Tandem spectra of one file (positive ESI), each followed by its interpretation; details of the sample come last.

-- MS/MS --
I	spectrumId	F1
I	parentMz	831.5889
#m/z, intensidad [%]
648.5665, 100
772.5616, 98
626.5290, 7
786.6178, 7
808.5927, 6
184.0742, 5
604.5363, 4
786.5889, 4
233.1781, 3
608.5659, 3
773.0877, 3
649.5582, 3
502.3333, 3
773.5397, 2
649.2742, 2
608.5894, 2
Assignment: Unassigned. Elutes at 11.3 min.

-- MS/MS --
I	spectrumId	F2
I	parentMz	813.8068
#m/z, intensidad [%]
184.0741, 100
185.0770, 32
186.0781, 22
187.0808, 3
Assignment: No annotation. Elutes at 11.2 min.

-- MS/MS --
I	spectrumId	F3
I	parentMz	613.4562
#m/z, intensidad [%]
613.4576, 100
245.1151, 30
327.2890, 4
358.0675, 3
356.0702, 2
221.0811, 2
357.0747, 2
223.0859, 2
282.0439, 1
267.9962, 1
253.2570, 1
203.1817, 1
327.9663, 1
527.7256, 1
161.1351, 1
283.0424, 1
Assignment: No annotation. Elutes at 11.7 min.

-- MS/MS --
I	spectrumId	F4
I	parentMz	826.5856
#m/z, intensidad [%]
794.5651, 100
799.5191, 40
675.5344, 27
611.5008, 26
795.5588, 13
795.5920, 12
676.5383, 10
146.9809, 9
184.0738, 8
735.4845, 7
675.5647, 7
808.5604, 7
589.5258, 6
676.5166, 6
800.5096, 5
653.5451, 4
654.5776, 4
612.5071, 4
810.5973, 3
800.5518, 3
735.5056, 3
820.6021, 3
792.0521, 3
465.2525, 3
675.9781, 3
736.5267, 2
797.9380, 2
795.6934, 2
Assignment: No confident match or formula. Elutes at 11.1 min.

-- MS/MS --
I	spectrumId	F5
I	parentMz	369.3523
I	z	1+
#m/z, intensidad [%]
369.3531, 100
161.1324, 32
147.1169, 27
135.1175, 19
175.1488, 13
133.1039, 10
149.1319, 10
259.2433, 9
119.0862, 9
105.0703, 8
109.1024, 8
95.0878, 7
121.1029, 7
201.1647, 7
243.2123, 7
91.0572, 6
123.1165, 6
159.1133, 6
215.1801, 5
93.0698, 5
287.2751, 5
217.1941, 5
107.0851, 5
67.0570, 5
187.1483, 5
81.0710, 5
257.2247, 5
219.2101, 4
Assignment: The ion is C27H45+. Likely class: Steroids and steroid derivatives. Elutes at 10.8 min.

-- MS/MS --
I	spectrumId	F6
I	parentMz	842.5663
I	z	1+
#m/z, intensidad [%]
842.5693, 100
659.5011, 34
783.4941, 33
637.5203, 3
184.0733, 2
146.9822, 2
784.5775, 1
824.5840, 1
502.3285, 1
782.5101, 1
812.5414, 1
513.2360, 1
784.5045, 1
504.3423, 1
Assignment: C47H82NNaO8P+; most likely C47H82NO8P as [M+Na]+. No structure assigned. Likely class: Glycerophospholipids. Elutes at 10.8 min.

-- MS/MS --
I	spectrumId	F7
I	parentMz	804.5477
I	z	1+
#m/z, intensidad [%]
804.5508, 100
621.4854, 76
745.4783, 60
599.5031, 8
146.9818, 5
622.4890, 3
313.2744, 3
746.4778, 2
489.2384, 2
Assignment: The ion is C44H80NNaO8P+. Elutes at 10.7 min.

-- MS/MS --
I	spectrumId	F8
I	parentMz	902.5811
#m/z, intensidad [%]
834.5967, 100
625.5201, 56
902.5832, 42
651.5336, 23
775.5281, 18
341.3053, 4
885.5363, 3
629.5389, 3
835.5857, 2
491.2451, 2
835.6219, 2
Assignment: Unassigned. Elutes at 11.4 min.

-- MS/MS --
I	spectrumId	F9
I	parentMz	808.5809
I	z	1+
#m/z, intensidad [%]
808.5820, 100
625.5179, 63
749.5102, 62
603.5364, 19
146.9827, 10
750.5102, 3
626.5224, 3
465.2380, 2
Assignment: The ion is C44H84NNaO8P+. Likely class: Glycerophospholipids. Elutes at 11.3 min.

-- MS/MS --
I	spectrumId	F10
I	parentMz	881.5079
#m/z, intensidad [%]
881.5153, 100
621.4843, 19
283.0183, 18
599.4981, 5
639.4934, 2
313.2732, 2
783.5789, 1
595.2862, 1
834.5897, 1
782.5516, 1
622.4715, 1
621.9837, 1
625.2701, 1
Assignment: No annotation. Elutes at 11.2 min.

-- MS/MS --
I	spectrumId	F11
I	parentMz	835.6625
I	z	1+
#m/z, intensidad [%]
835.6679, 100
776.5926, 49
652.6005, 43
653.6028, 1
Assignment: [M+Na]+ of SM 42:2;O2, C47H93N2O6P. Elutes at 12.6 min.

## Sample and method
Source: Homo sapiens
Acquired on: Q-Tof Premier
Study design: Serum metabolomics of human samples analysed by LC-MS on a Q-Tof Premier.
This injection: method: Q-Tof Premier; material: serum
Project: serum metabolomics
Accession: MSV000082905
